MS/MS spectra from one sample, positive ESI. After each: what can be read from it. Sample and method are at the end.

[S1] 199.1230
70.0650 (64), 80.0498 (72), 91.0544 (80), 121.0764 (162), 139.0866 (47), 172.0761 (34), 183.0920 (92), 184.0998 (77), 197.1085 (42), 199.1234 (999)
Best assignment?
Likely formula C13H14N2 ([M+H]+, ion C13H15N2+). (p = 0.97). RT = 16.7 min.
Assigned peaks: 70.0650 = C4H8N+; 80.0498 = C5H6N+; 91.0544 = C7H7+; 121.0764 = C7H9N2+ (C6H6 lost); 183.0920 = C12H11N2+ (CH4 lost); 184.0998 = C12H12N2+•; 199.1234 = C13H15N2+ (precursor)
Chance of each structure for C13H14N2 [M+H]+: 0.07 3-benzyl-2,5-dimethylpyrazine, Cc1cnc(C)c(Cc2ccccc2)n1; 0.05 2-benzyl-3,5-dimethylpyrazine, Cc1cnc(Cc2ccccc2)c(C)n1; 0.04 5-benzyl-2,3-dimethylpyrazine, Cc1ncc(Cc2ccccc2)nc1C; 0.84 none of these

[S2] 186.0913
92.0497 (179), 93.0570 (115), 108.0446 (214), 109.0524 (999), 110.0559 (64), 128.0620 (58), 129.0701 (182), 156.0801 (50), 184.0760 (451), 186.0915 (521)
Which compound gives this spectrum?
Level 3: C12H11NO | [M+H]+ | 4-Hydroxydiphenylamine or isomer | Oc1ccc(Nc2ccccc2)cc1. RT = 16.6 min.
Assigned peaks: 92.0497 = C6H6N+ (C6H6O lost); 93.0570 = C6H7N+•; 108.0446 = C6H6NO+ (C6H6 lost); 109.0524 = C6H7NO+•; 186.0915 = C12H12NO+ (precursor)

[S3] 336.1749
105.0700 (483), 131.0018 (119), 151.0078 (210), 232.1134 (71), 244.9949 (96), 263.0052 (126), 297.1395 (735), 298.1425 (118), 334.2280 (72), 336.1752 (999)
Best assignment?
No annotation. RT = 16.6 min

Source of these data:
MS platform: maXis
Preparation in this study: Cultures grown in DMBgly, KsB, MM9 or R4 media; extracts analysed by LC-MS/MS on a maXis qTOF.
Run type: medium control
Medium: R4
Project: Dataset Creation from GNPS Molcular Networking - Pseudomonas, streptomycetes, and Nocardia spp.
